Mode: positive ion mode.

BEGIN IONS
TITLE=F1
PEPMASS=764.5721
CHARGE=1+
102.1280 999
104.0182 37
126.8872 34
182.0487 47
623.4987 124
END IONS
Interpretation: No confident match or formula. Retention time: 0.7 min. CE 25.

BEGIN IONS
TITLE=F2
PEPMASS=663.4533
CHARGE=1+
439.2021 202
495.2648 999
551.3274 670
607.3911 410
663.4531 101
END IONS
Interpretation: Main product ions: 551.3274 C34H48O4P+, 495.2648 C30H40O4P+. Putatively Tris(2,4-di-tert-butylphenyl)phosphate (C42H63O4P, [M+H]+): CC(C)(C)c1ccc(OP(=O)(Oc2ccc(C(C)(C)C)cc2C(C)(C)C)Oc2ccc(C(C)(C)C)cc2C(C)(C)C)c(C(C)(C)C)c1. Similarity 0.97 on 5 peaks. Retention time: 0.7 min. CE 25.

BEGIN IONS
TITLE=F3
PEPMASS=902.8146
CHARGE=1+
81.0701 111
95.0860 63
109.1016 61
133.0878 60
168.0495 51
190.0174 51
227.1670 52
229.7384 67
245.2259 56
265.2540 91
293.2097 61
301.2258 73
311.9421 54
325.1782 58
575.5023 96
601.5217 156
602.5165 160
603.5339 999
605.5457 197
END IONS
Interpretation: Assigned ions: 603.5339 C39H71O4+, 602.5165 C38H68NO4+, 601.5217 C39H69O4+, 81.0701 C6H9+. triacylglycerol; TG 54:3; C57H104O6; [M+NH4]+. Retention time: 0.8 min. CE 25.

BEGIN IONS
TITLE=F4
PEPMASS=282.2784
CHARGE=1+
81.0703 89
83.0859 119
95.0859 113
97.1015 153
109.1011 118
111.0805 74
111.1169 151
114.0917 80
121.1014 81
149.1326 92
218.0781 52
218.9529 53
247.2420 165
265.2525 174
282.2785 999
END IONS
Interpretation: Fragment formulas: 265.2525 C18H33O+, 247.2420 C18H31+, 111.1169 C8H15+, 97.1015 C7H13+. [M+H]+ of C18H35NO. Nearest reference: FA 18:1 amide; the fit is partial. Class: fatty acid amide. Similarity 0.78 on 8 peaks. Retention time: 0.8 min. CE 25.

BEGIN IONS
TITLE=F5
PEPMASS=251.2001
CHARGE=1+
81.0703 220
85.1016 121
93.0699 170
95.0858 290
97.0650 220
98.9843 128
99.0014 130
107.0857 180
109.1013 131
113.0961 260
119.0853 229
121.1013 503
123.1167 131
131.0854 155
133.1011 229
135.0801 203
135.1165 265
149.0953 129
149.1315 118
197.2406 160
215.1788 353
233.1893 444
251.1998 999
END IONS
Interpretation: Composition C16H27O2+; not identified further. Retention time: 0.8 min. CE 25.

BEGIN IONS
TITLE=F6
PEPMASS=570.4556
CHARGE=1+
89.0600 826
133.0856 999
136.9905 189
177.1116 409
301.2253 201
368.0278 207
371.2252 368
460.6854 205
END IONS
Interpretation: Assigned ions: 177.1116 C8H17O4+, 133.0856 C6H13O3+, 89.0600 C4H9O2+. Composition C29H64NO9+; not identified further. Likely class: Organooxygen compounds. Retention time: 0.8 min. CE 25.

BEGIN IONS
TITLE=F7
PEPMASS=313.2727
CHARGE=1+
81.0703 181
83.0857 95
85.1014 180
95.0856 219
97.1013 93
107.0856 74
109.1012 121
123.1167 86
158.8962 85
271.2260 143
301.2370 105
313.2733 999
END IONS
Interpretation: Assigned ions: 271.2260 C16H31O3+, 95.0856 C7H11+, 85.1014 C6H13+, 81.0703 C6H9+. Composition C19H37O3+; not identified further. Likely class: Glycerolipids. Retention time: 0.8 min. CE 25.

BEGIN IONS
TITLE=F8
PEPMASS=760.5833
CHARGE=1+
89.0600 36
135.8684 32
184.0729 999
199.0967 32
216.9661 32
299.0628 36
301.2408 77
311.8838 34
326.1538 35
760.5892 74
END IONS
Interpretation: phosphatidylcholine; PC 34:1; C42H82NO8P; [M+H]+. Retention time: 0.8 min. CE 25.

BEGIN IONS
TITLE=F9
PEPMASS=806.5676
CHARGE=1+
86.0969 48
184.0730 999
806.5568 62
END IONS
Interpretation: Fragment formulas: 184.0730 C5H15NO4P+, 86.0969 C5H12N+. Fragments are those of a phosphatidylcholine. Mass fits PC 38:6, C46H80NO8P, as [M+H]+. Retention time: 0.8 min. CE 25.

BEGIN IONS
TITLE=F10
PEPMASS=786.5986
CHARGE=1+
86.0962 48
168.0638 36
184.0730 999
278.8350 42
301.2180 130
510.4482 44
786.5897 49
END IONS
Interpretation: Fragments: 301.2180 C20H29O2+, 184.0730 C5H15NO4P+. Lipid: PC 36:2 (C44H84NO8P, [M+H]+). Retention time: 0.8 min. CE 25.

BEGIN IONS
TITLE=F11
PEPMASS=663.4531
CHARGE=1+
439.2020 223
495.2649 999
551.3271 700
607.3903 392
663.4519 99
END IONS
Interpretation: Assigned ions: 551.3271 C34H48O4P+, 495.2649 C30H40O4P+. Neutral formula C42H63O4P ([M+H]+); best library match Tris(2,4-di-tert-butylphenyl)phosphate, SMILES CC(C)(C)c1ccc(OP(=O)(Oc2ccc(C(C)(C)C)cc2C(C)(C)C)Oc2ccc(C(C)(C)C)cc2C(C)(C)C)c(C(C)(C)C)c1. Compound class: Organic acids and derivatives / Organic phosphoric acids and derivatives. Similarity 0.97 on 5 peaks. Retention time: 0.9 min. CE 25.

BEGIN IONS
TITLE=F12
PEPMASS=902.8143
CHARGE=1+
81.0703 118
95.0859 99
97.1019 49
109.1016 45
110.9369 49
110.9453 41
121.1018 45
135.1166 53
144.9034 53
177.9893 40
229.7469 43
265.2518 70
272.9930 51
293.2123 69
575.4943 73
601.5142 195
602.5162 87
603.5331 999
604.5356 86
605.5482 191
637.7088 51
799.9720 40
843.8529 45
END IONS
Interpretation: Assigned ions: 603.5331 C39H71O4+, 95.0859 C7H11+, 81.0703 C6H9+. Level 3: TG 54:3 | C57H104O6 | [M+NH4]+. Retention time: 0.9 min. CE 25.

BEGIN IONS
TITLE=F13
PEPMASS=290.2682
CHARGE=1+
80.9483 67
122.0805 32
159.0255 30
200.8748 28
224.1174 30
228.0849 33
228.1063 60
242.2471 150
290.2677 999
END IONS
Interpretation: Not annotated. Retention time: 0.9 min. CE 25.

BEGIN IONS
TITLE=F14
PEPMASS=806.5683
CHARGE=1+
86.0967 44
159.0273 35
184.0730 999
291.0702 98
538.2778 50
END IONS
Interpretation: Fragment formulas: 184.0730 C5H15NO4P+, 86.0967 C5H12N+. Level 3: PC 38:6 | C46H80NO8P | [M+H]+. Retention time: 0.9 min. CE 25.

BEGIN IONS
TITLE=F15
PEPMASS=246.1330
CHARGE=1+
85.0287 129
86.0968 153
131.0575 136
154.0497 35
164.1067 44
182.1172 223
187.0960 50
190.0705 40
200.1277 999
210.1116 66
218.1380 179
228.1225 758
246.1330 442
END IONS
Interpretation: Peaks explained: 228.1225 C11H18NO4+, 200.1277 C10H18NO3+, 182.1172 C10H16NO2+, 86.0968 C5H12N+. Composition C11H20NO5+; not identified further. Likely class: Carboxylic acids and derivatives. Retention time: 0.9 min. CE 25.

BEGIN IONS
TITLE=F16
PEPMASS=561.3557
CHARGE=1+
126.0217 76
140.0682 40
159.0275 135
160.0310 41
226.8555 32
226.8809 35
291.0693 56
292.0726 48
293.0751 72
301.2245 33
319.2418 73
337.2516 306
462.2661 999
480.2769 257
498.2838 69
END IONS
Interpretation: Unassigned. Retention time: 1.0 min. CE 25.

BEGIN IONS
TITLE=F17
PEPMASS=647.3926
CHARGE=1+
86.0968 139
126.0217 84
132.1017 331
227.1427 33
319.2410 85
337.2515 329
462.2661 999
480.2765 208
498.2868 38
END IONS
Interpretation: Unassigned. Retention time: 1.0 min. CE 25.

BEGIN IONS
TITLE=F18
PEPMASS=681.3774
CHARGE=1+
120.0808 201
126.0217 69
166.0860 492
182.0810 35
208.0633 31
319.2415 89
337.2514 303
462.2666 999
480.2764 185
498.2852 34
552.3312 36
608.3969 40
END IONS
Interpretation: Unassigned. Retention time: 1.0 min. CE 25.

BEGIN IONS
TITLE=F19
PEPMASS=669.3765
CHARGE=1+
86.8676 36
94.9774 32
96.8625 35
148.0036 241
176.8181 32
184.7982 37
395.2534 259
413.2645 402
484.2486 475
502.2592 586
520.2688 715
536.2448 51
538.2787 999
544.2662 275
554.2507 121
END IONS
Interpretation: Unassigned. Retention time: 1.0 min. CE 25.

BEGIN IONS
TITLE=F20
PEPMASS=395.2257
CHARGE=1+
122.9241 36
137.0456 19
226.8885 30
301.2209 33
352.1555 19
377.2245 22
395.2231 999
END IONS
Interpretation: Not annotated. Retention time: 1.1 min. CE 25.

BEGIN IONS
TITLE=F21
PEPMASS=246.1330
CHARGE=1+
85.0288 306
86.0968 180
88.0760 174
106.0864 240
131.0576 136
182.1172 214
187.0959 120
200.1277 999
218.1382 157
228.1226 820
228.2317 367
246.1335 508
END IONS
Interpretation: Fragment formulas: 228.1226 C11H18NO4+, 200.1277 C10H18NO3+. Composition C11H20NO5+; not identified further. Retention time: 1.1 min. CE 25.

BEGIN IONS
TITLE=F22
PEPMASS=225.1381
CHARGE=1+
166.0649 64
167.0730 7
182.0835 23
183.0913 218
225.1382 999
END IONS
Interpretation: C15H17N2+; most likely C15H16N2 as [M+H]+. No structure assigned. Retention time: 1.1 min. CE 25.

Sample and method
Source: Mus musculus
Mass spectrometer: Thermo Q Exactive Plus Orbitrap
Study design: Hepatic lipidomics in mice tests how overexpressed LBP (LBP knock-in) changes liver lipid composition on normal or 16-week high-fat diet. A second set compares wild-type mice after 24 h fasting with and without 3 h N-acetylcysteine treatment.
Genotype: wild type
Treatment: 24 h fasting, no NAC
Material: liver
Method: positive mode, reversed phase C18
Sample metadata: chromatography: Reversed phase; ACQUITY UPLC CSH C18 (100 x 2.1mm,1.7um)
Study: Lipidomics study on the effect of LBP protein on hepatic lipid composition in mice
